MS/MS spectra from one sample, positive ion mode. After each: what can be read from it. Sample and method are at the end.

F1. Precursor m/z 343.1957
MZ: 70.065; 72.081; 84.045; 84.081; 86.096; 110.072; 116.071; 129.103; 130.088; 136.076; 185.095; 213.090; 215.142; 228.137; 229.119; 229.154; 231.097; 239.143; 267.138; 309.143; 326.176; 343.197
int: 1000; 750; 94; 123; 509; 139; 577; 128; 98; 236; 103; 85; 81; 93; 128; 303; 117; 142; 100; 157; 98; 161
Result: C15H27N4O5+; most likely C15H26N4O5 as [M+H]+. No structure assigned. Estimated probability 0.99. Retention 1.1 min.
Peak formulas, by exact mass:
m/z 343.197 C15H27N4O5+ precursor
m/z 231.097 C9H15N2O5+
m/z 229.154 C11H21N2O3+
m/z 229.119 C10H17N2O4+
m/z 185.095 C11H11N3+•
m/z 136.076 C8H10NO+
m/z 129.103 C6H13N2O+
m/z 116.071 C5H10NO2+
m/z 86.096 C5H12N+
m/z 84.081 C5H10N+
m/z 84.045 C4H6NO+
m/z 72.081 C4H10N+
m/z 70.065 C4H8N+

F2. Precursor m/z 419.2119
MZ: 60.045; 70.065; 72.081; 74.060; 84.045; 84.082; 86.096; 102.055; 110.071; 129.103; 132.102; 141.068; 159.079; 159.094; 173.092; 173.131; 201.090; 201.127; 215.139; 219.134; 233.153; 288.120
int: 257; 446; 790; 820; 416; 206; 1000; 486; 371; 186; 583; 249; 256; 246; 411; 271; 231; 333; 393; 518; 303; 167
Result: C17H31N4O8+; most likely C17H30N4O8 as [M+H]+. No structure assigned. Likely class: Polypeptides. Estimated probability 0.97. Retention 1.3 min.
Peak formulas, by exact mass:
m/z 288.120 C11H18N3O6+
m/z 233.153 C15H21O2+
m/z 219.134 C9H19N2O4+
m/z 215.139 C10H19N2O3+
m/z 201.127 C14H17O+
m/z 201.090 C13H13O2+
m/z 173.131 C13H17+
m/z 173.092 C7H13N2O3+
m/z 159.079 C9H9N3+•
m/z 132.102 C6H14NO2+
m/z 129.103 C6H13N2O+
m/z 110.071 C5H8N3+
m/z 102.055 C4H8NO2+
m/z 86.096 C5H12N+
m/z 84.082 C5H10N+
m/z 84.045 C4H6NO+
m/z 74.060 C3H8NO+
m/z 72.081 C4H10N+
m/z 70.065 C4H8N+
m/z 60.045 C2H6NO+

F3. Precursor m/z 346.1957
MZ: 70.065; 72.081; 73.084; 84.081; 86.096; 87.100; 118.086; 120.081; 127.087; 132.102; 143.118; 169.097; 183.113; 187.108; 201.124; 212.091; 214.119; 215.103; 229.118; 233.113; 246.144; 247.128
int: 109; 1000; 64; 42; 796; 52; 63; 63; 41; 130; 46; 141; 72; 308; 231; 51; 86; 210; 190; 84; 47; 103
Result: C15H28N3O6+; most likely C15H27N3O6 as [M+H]+. No structure assigned. Likely class: Polypeptides. Estimated probability 0.98. Retention 1.9 min.
Peak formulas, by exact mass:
m/z 247.128 C10H19N2O5+
m/z 246.144 C10H20N3O4+
m/z 233.113 C9H17N2O5+
m/z 229.118 C10H17N2O4+
m/z 215.103 C9H15N2O4+
m/z 214.119 C9H16N3O3+
m/z 212.091 C10H14NO4+
m/z 201.124 C9H17N2O3+
m/z 187.108 C8H15N2O3+
m/z 183.113 C9H15N2O2+
m/z 169.097 C8H13N2O2+
m/z 143.118 C7H15N2O+
m/z 132.102 C6H14NO2+
m/z 127.087 C6H11N2O+
m/z 120.081 C8H10N+
m/z 118.086 C5H12NO2+
m/z 86.096 C5H12N+
m/z 84.081 C5H10N+
m/z 72.081 C4H10N+
m/z 70.065 C4H8N+
Ranked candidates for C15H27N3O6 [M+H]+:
Val-Asp-Ile, CCC(C)C(NC(=O)C(CC(=O)O)NC(=O)C(N)C(C)C)C(=O)O 0.09
Val-Asp-Leu, CC(C)CC(NC(=O)C(CC(=O)O)NC(=O)C(N)C(C)C)C(=O)O 0.07
not listed 0.84

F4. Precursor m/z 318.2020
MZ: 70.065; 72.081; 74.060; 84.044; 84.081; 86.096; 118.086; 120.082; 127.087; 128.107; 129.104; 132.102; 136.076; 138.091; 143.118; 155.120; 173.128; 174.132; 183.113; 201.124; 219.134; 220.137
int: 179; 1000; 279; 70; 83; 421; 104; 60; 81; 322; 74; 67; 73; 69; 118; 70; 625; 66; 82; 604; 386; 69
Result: C14H28N3O5+; most likely C14H27N3O5 as [M+H]+. No structure assigned. Estimated probability 1.00. Retention 1.4 min.
Peak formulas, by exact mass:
m/z 219.134 C9H19N2O4+
m/z 201.124 C9H17N2O3+
m/z 183.113 C9H15N2O2+
m/z 173.128 C8H17N2O2+
m/z 143.118 C7H15N2O+
m/z 138.091 C8H12NO+
m/z 136.076 C8H10NO+
m/z 132.102 C6H14NO2+
m/z 128.107 C7H14NO+
m/z 127.087 C6H11N2O+
m/z 118.086 C5H12NO2+
m/z 86.096 C5H12N+
m/z 84.081 C5H10N+
m/z 84.044 C4H6NO+
m/z 74.060 C3H8NO+
m/z 72.081 C4H10N+
m/z 70.065 C4H8N+
Ranked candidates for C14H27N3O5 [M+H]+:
Val-Thr-Val, CC(C)C(N)C(=O)NC(C(=O)NC(C(=O)O)C(C)C)C(C)O 0.26
not listed 0.74

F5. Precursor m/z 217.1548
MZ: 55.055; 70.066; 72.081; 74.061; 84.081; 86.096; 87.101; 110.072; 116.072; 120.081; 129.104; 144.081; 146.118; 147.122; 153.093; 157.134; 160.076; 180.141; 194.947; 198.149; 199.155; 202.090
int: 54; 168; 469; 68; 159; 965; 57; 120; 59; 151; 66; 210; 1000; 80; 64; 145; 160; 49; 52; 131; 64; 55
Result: C10H21N2O3+; most likely C10H20N2O3 as [M+H]+. No structure assigned. Likely class: Carboxylic acids and derivatives. Estimated probability 0.98. Retention 1.8 min.
Peak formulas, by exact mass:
m/z 157.134 C8H17N2O+
m/z 146.118 C7H16NO2+
m/z 120.081 C8H10N+
m/z 86.096 C5H12N+
m/z 84.081 C5H10N+
m/z 74.061 C3H8NO+
m/z 72.081 C4H10N+
m/z 70.066 C4H8N+
m/z 55.055 C4H7+

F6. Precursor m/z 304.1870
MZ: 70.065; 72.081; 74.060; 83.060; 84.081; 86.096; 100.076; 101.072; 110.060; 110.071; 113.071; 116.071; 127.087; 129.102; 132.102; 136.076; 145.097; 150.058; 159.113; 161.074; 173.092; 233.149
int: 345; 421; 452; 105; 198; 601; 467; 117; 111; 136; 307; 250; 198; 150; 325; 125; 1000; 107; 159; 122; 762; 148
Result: C13H26N3O5+; most likely C13H25N3O5 as [M+H]+. No structure assigned. Estimated probability 0.96. Retention 1.2 min.
Peak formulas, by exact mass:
m/z 233.149 C10H21N2O4+
m/z 173.092 C7H13N2O3+
m/z 159.113 C7H15N2O2+
m/z 145.097 C6H13N2O2+
m/z 136.076 C8H10NO+
m/z 132.102 C6H14NO2+
m/z 129.102 C6H13N2O+
m/z 127.087 C6H11N2O+
m/z 116.071 C5H10NO2+
m/z 113.071 C5H9N2O+
m/z 110.071 C5H8N3+
m/z 110.060 C6H8NO+
m/z 101.072 C4H9N2O+
m/z 100.076 C5H10NO+
m/z 86.096 C5H12N+
m/z 84.081 C5H10N+
m/z 83.060 C4H7N2+
m/z 74.060 C3H8NO+
m/z 72.081 C4H10N+
m/z 70.065 C4H8N+
Ranked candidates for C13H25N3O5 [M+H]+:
Thr-Ala-Ile, CCC(C)C(NC(=O)C(C)NC(=O)C(N)C(C)O)C(=O)O 0.08
Thr-Ala-Leu, CC(C)CC(NC(=O)C(C)NC(=O)C(N)C(C)O)C(=O)O 0.05
Ala-Thr-Ile, CCC(C)C(NC(=O)C(NC(=O)C(C)N)C(C)O)C(=O)O 0.03
not listed 0.84

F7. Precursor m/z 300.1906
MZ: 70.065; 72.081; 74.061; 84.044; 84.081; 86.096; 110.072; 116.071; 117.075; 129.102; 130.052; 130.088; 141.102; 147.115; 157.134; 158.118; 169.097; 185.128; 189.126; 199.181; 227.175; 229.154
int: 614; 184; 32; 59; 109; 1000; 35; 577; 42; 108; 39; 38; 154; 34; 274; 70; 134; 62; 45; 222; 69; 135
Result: C14H26N3O4+; most likely C14H25N3O4 as [M+H]+. No structure assigned. Likely class: Carboxylic acids and derivatives. Estimated probability 0.96. Retention 1.4 min.
Peak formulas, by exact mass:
m/z 229.154 C11H21N2O3+
m/z 227.175 C12H23N2O2+
m/z 199.181 C11H23N2O+
m/z 185.128 C9H17N2O2+
m/z 169.097 C8H13N2O2+
m/z 158.118 C8H16NO2+
m/z 157.134 C8H17N2O+
m/z 141.102 C7H13N2O+
m/z 129.102 C6H13N2O+
m/z 116.071 C5H10NO2+
m/z 86.096 C5H12N+
m/z 84.081 C5H10N+
m/z 84.044 C4H6NO+
m/z 72.081 C4H10N+
m/z 70.065 C4H8N+
Ranked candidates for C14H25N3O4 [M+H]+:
Ala-Ile-Pro, CCC(C)C(NC(=O)C(C)N)C(=O)N1CCCC1C(=O)O 0.50
Ala-Leu-Pro, CC(C)CC(NC(=O)C(C)N)C(=O)N1CCCC1C(=O)O 0.04
Leu-Ala-Pro, CC(C)CC(N)C(=O)NC(C)C(=O)N1CCCC1C(=O)O 0.03
not listed 0.43

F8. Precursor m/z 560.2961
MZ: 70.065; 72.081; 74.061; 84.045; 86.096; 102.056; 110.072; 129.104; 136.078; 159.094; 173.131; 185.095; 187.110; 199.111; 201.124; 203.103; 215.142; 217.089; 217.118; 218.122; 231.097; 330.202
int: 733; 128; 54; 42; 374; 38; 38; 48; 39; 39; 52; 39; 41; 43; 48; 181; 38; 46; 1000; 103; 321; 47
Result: C24H42N5O10+; most likely C24H41N5O10 as [M+H]+. No structure assigned. Likely class: Polypeptides. Estimated probability 1.00. Retention 1.9 min.
Peak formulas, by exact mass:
m/z 330.202 C15H28N3O5+
m/z 231.097 C9H15N2O5+
m/z 217.118 C9H17N2O4+
m/z 203.103 C8H15N2O4+
m/z 201.124 C9H17N2O3+
m/z 86.096 C5H12N+
m/z 84.045 C4H6NO+
m/z 74.061 C3H8NO+
m/z 72.081 C4H10N+
m/z 70.065 C4H8N+
Ranked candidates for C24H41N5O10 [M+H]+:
CCC(C)C(NC(=O)C(CCC(=O)O)NC(=O)C(N)C(C)O)C(=O)N1CCCC1C(=O)NC(C(=O)O)C(C)O (in silico) 0.12
CC(C)CC(NC(=O)C(CCC(=O)O)NC(=O)C(N)C(C)O)C(=O)N1CCCC1C(=O)NC(C(=O)O)C(C)O (in silico) 0.03
not listed 0.85

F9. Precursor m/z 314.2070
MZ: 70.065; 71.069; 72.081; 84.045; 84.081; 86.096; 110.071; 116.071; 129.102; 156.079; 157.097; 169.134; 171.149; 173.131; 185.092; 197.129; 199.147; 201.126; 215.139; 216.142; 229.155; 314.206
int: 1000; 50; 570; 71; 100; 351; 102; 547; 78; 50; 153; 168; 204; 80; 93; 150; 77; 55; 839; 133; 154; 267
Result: C15H28N3O4+; most likely C15H27N3O4 as [M+H]+. No structure assigned. Estimated probability 0.96. Retention 1.2 min.
Peak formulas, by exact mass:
m/z 314.206 C15H28N3O4+ precursor
m/z 229.155 C11H21N2O3+
m/z 215.139 C10H19N2O3+
m/z 197.129 C10H17N2O2+
m/z 185.092 C8H13N2O3+
m/z 171.149 C9H19N2O+
m/z 169.134 C9H17N2O+
m/z 157.097 C7H13N2O2+
m/z 129.102 C6H13N2O+
m/z 116.071 C5H10NO2+
m/z 110.071 C5H8N3+
m/z 86.096 C5H12N+
m/z 84.081 C5H10N+
m/z 84.045 C4H6NO+
m/z 72.081 C4H10N+
m/z 70.065 C4H8N+

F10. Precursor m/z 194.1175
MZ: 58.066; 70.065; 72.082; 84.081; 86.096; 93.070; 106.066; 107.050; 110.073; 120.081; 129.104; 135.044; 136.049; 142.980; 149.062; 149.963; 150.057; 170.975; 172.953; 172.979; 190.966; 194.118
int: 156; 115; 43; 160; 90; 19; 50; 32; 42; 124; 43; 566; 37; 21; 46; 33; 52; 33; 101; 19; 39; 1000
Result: Composition C11H16NO2+; not identified further. Estimated probability 0.99. Retention 1.2 min.
Peak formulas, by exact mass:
m/z 194.118 C11H16NO2+ precursor
m/z 135.044 C8H7O2+
m/z 120.081 C8H10N+
m/z 107.050 C7H7O+
m/z 106.066 C7H8N+
m/z 86.096 C5H12N+
m/z 84.081 C5H10N+
m/z 72.082 C4H10N+
m/z 70.065 C4H8N+
m/z 58.066 C3H8N+

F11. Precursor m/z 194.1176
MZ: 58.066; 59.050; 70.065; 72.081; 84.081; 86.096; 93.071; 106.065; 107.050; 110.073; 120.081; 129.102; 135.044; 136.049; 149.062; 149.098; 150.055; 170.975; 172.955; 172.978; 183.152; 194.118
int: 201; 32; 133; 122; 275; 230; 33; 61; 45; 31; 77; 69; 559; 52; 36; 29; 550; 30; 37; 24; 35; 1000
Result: Composition C11H16NO2+; not identified further. Estimated probability 0.91. Retention 1.8 min.
Peak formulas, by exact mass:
m/z 194.118 C11H16NO2+ precursor
m/z 150.055 C8H8NO2+
m/z 135.044 C8H7O2+
m/z 120.081 C8H10N+
m/z 107.050 C7H7O+
m/z 106.065 C7H8N+
m/z 93.071 C7H9+
m/z 86.096 C5H12N+
m/z 84.081 C5H10N+
m/z 72.081 C4H10N+
m/z 70.065 C4H8N+
m/z 59.050 C3H7O+
m/z 58.066 C3H8N+

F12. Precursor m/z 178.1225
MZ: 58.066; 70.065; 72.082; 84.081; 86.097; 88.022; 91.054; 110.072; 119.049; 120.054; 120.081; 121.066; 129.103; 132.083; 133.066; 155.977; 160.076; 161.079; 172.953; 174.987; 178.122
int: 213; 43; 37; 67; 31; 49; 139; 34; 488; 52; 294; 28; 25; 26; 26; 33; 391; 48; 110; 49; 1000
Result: Composition C11H16NO+; not identified further. Estimated probability 0.98. Retention 1.4 min.
Peak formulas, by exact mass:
m/z 178.122 C11H16NO+ precursor
m/z 120.081 C8H10N+
m/z 119.049 C8H7O+
m/z 91.054 C7H7+
m/z 86.097 C5H12N+
m/z 84.081 C5H10N+
m/z 72.082 C4H10N+
m/z 70.065 C4H8N+
m/z 58.066 C3H8N+
Ranked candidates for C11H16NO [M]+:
trimethyl(phenacyl)azanium, C[N+](C)(C)CC(=O)c1ccccc1 0.39
not listed 0.61

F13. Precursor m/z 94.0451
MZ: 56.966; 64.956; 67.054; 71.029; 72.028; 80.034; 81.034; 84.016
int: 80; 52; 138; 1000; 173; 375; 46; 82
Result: Not annotated. Retention 1.5 min.

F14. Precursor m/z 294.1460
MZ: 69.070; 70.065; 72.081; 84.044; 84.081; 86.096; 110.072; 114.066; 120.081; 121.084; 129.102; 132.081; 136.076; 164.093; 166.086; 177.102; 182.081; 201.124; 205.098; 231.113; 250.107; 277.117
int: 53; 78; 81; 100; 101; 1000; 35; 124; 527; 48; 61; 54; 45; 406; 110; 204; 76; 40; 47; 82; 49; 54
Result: C14H20N3O4+; most likely C14H19N3O4 as [M+H]+. No structure assigned. Estimated probability 0.95. Retention 1.1 min.
Peak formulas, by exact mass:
m/z 277.117 C14H17N2O4+
m/z 250.107 C13H16NO4+
m/z 231.113 C13H15N2O2+
m/z 205.098 C11H13N2O2+
m/z 201.124 C9H17N2O3+
m/z 182.081 C9H12NO3+
m/z 177.102 C10H13N2O+
m/z 166.086 C9H12NO2+
m/z 136.076 C8H10NO+
m/z 132.081 C9H10N+
m/z 129.102 C6H13N2O+
m/z 120.081 C8H10N+
m/z 114.066 C4H8N3O+
m/z 86.096 C5H12N+
m/z 84.081 C5H10N+
m/z 84.044 C4H6NO+
m/z 72.081 C4H10N+
m/z 70.065 C4H8N+
m/z 69.070 C5H9+

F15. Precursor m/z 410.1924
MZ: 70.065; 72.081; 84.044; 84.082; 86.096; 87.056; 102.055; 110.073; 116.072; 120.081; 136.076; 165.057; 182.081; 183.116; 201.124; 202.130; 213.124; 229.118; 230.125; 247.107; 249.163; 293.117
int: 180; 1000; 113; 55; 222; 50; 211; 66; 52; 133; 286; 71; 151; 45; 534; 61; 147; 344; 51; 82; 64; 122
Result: C19H28N3O7+; most likely C19H27N3O7 as [M+H]+. No structure assigned. Likely class: Polypeptides. Estimated probability 1.00. Retention 1.5 min.
Peak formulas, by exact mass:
m/z 293.117 C17H15N3O2+•
m/z 247.107 C13H15N2O3+
m/z 229.118 C10H17N2O4+
m/z 213.124 C10H17N2O3+
m/z 201.124 C9H17N2O3+
m/z 183.116 C14H15+
m/z 182.081 C9H12NO3+
m/z 136.076 C8H10NO+
m/z 120.081 C8H10N+
m/z 102.055 C4H8NO2+
m/z 87.056 C3H7N2O+
m/z 86.096 C5H12N+
m/z 84.082 C5H10N+
m/z 84.044 C4H6NO+
m/z 72.081 C4H10N+
m/z 70.065 C4H8N+
Ranked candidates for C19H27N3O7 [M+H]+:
Val-Glu-Tyr, CC(C)C(N)C(=O)NC(CCC(=O)O)C(=O)NC(Cc1ccc(O)cc1)C(=O)O 0.48
Glu-Val-Tyr, CC(C)C(NC(=O)C(N)CCC(=O)O)C(=O)NC(Cc1ccc(O)cc1)C(=O)O 0.08
not listed 0.44

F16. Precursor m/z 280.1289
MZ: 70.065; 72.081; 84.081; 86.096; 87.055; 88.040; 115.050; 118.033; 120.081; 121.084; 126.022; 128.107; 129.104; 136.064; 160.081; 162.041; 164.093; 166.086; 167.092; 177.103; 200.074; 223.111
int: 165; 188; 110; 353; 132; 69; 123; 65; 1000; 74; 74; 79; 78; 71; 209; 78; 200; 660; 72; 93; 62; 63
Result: C13H18N3O4+; most likely C13H17N3O4 as [M+H]+. No structure assigned. Likely class: Carboxylic acids and derivatives. Estimated probability 1.00. Retention 1.2 min.
Peak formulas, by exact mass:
m/z 177.103 C10H13N2O+
m/z 166.086 C9H12NO2+
m/z 164.093 C9H12N2O+•
m/z 128.107 C7H14NO+
m/z 120.081 C8H10N+
m/z 115.050 C4H7N2O2+
m/z 88.040 C3H6NO2+
m/z 87.055 C3H7N2O+
m/z 86.096 C5H12N+
m/z 84.081 C5H10N+
m/z 72.081 C4H10N+
m/z 70.065 C4H8N+
Ranked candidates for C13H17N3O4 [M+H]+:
Gly-Gly-Phe, NCC(=O)NCC(=O)NC(Cc1ccccc1)C(=O)O 0.24
not listed 0.76

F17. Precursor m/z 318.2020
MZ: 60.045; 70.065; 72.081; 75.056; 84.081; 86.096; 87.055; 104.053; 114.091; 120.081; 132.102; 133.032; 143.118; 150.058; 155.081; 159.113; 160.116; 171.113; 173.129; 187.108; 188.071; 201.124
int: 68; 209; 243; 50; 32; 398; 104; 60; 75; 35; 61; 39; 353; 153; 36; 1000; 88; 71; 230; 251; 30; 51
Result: C14H28N3O5+; most likely C14H27N3O5 as [M+H]+. No structure assigned. Likely class: Carboxylic acids and derivatives. Estimated probability 0.91. Retention 1.8 min.
Peak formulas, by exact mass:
m/z 201.124 C9H17N2O3+
m/z 187.108 C8H15N2O3+
m/z 173.129 C8H17N2O2+
m/z 171.113 C8H15N2O2+
m/z 159.113 C7H15N2O2+
m/z 143.118 C7H15N2O+
m/z 132.102 C6H14NO2+
m/z 114.091 C6H12NO+
m/z 87.055 C3H7N2O+
m/z 86.096 C5H12N+
m/z 75.056 C2H7N2O+
m/z 72.081 C4H10N+
m/z 70.065 C4H8N+
m/z 60.045 C2H6NO+
Ranked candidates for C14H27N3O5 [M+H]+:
Ser-Val-Leu, CC(C)CC(NC(=O)C(NC(=O)C(N)CO)C(C)C)C(=O)O 0.14
Ser-Val-Ile, CCC(C)C(NC(=O)C(NC(=O)C(N)CO)C(C)C)C(=O)O 0.12
not listed 0.74

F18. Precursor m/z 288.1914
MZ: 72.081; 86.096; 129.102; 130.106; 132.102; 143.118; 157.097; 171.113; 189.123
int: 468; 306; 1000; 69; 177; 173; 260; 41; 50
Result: C13H26N3O4+; most likely C13H25N3O4 as [M+H]+. No structure assigned. Likely class: Carboxylic acids and derivatives. Estimated probability 0.99. Retention 1.9 min.
Peak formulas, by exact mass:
m/z 189.123 C8H17N2O3+
m/z 171.113 C8H15N2O2+
m/z 157.097 C7H13N2O2+
m/z 143.118 C7H15N2O+
m/z 132.102 C6H14NO2+
m/z 129.102 C6H13N2O+
m/z 86.096 C5H12N+
m/z 72.081 C4H10N+
Ranked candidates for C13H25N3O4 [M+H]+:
Gly-Val-Leu, CC(C)CC(NC(=O)C(NC(=O)CN)C(C)C)C(=O)O 0.32
Gly-Val-Ile, CCC(C)C(NC(=O)C(NC(=O)CN)C(C)C)C(=O)O 0.07
not listed 0.61

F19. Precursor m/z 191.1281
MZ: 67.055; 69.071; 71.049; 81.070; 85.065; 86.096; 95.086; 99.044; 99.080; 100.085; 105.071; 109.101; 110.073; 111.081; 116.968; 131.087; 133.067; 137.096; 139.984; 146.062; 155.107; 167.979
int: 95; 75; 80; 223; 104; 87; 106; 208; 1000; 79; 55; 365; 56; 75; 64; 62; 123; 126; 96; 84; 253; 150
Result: C9H19O4+; most likely C9H18O4 as [M+H]+. No structure assigned. Estimated probability 0.97. Retention 1.9 min.
Peak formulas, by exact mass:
m/z 155.107 C9H15O2+
m/z 137.096 C9H13O+
m/z 111.081 C7H11O+
m/z 109.101 C8H13+
m/z 105.071 C8H9+
m/z 99.080 C6H11O+
m/z 99.044 C5H7O2+
m/z 95.086 C7H11+
m/z 85.065 C5H9O+
m/z 81.070 C6H9+
m/z 71.049 C4H7O+
m/z 69.071 C5H9+
m/z 67.055 C5H7+

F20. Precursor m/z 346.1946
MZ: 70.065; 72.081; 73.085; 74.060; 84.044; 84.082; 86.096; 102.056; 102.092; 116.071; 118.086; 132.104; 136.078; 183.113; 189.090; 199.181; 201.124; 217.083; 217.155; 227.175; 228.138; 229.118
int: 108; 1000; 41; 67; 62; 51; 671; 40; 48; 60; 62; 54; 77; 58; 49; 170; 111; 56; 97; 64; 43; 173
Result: C15H28N3O6+; most likely C15H27N3O6 as [M+H]+. No structure assigned. Estimated probability 0.99. Retention 1.2 min.
Peak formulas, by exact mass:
m/z 229.118 C10H17N2O4+
m/z 227.175 C12H23N2O2+
m/z 217.155 C10H21N2O3+
m/z 217.083 C8H13N2O5+
m/z 201.124 C9H17N2O3+
m/z 199.181 C11H23N2O+
m/z 183.113 C9H15N2O2+
m/z 118.086 C5H12NO2+
m/z 116.071 C5H10NO2+
m/z 102.092 C5H12NO+
m/z 102.056 C4H8NO2+
m/z 86.096 C5H12N+
m/z 84.082 C5H10N+
m/z 84.044 C4H6NO+
m/z 74.060 C3H8NO+
m/z 72.081 C4H10N+
m/z 70.065 C4H8N+

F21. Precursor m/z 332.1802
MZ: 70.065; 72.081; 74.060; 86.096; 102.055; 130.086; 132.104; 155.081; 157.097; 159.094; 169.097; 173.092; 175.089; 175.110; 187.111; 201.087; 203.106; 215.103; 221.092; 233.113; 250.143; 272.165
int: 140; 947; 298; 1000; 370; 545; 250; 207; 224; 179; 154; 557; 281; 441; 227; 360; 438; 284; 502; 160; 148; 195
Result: C14H26N3O6+; most likely C14H25N3O6 as [M+H]+. No structure assigned. Estimated probability 0.99. Retention 1.3 min.
Peak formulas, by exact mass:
m/z 233.113 C9H17N2O5+
m/z 221.092 C11H13N2O3+
m/z 215.103 C9H15N2O4+
m/z 203.106 C13H15O2+
m/z 201.087 C8H13N2O4+
m/z 175.110 C10H13N3+•
m/z 173.092 C7H13N2O3+
m/z 169.097 C8H13N2O2+
m/z 157.097 C7H13N2O2+
m/z 155.081 C7H11N2O2+
m/z 130.086 C6H12NO2+
m/z 102.055 C4H8NO2+
m/z 86.096 C5H12N+
m/z 74.060 C3H8NO+
m/z 72.081 C4H10N+
m/z 70.065 C4H8N+

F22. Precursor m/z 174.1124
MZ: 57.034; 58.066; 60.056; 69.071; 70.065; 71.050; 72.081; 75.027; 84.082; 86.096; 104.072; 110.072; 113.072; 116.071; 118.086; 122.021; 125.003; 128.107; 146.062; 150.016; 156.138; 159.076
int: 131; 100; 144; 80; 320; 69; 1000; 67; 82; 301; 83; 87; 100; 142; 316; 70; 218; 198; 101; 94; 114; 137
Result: C8H16NO3+; most likely C8H15NO3 as [M+H]+. No structure assigned. Likely class: Carboxylic acids and derivatives. Estimated probability 0.98. Retention 1.8 min.
Peak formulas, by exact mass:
m/z 128.107 C7H14NO+
m/z 118.086 C5H12NO2+
m/z 116.071 C5H10NO2+
m/z 104.072 C4H10NO2+
m/z 86.096 C5H12N+
m/z 84.082 C5H10N+
m/z 72.081 C4H10N+
m/z 71.050 C4H7O+
m/z 70.065 C4H8N+
m/z 69.071 C5H9+
m/z 58.066 C3H8N+
m/z 57.034 C3H5O+

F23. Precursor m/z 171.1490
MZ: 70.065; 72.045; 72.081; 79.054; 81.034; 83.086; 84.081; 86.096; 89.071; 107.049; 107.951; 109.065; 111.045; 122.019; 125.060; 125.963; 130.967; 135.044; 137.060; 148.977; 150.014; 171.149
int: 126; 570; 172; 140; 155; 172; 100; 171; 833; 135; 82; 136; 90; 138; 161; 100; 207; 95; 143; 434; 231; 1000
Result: C9H19N2O+; most likely C9H18N2O as [M+H]+. No structure assigned. Estimated probability 0.92. Retention 1.2 min.
Peak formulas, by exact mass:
m/z 171.149 C9H19N2O+ precursor
m/z 89.071 C3H9N2O+
m/z 86.096 C5H12N+
m/z 84.081 C5H10N+
m/z 83.086 C6H11+
m/z 81.034 C5H5O+
m/z 79.054 C6H7+
m/z 72.081 C4H10N+
m/z 72.045 C3H6NO+
m/z 70.065 C4H8N+

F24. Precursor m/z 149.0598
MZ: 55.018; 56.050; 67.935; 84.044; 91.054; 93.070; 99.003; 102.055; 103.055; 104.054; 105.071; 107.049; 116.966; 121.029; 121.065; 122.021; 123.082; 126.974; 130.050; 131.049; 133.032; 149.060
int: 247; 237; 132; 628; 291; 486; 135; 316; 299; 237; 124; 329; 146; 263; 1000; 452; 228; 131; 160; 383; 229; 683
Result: Composition C9H9O2+; not identified further. Possibly formed in the source. Estimated probability 1.00. Retention 1.6 min.
Peak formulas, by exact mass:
m/z 149.060 C9H9O2+ precursor
m/z 131.049 C9H7O+
m/z 121.065 C8H9O+
m/z 121.029 C7H5O2+
m/z 107.049 C7H7O+
m/z 105.071 C8H9+
m/z 103.055 C8H7+
m/z 93.070 C7H9+
m/z 91.054 C7H7+
m/z 55.018 C3H3O+

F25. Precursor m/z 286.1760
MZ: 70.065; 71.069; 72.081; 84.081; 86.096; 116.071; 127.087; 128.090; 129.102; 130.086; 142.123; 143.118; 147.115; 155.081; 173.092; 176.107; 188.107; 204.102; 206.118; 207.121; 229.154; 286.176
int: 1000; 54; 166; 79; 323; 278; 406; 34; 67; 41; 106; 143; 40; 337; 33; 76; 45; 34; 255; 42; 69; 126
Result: C13H24N3O4+; most likely C13H23N3O4 as [M+H]+. No structure assigned. Estimated probability 0.96. Retention 1.5 min.
Peak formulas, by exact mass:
m/z 286.176 C13H24N3O4+ precursor
m/z 229.154 C11H21N2O3+
m/z 206.118 C12H16NO2+
m/z 188.107 C12H14NO+
m/z 176.107 C11H14NO+
m/z 155.081 C7H11N2O2+
m/z 143.118 C7H15N2O+
m/z 142.123 C8H16NO+
m/z 130.086 C6H12NO2+
m/z 129.102 C6H13N2O+
m/z 127.087 C6H11N2O+
m/z 116.071 C5H10NO2+
m/z 86.096 C5H12N+
m/z 84.081 C5H10N+
m/z 72.081 C4H10N+
m/z 70.065 C4H8N+
Ranked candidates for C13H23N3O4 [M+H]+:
Gly-Pro-Ile, CCC(C)C(NC(=O)C1CCCN1C(=O)CN)C(=O)O 0.15
Gly-Pro-Leu, CC(C)CC(NC(=O)C1CCCN1C(=O)CN)C(=O)O 0.10
not listed 0.75

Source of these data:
Species: Mus musculus
Instrument: Q-Exactive
Preparation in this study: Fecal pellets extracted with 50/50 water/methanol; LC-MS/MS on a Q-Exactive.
This injection: genotype: LDLR knockout; time: collection 6; dose: 4 weeks; setting: In chamber; material: feces; treatment: intermittent hypoxia (IHH); extract: 50/50 water/methanol; cage: 9; latitude and longitude as deposited: 32.84 N, 117.26 W; medium: high-fat diet
Data set: Mouse Fecal Metabolites
Keywords: Mouse, Fecal, Feces
Repository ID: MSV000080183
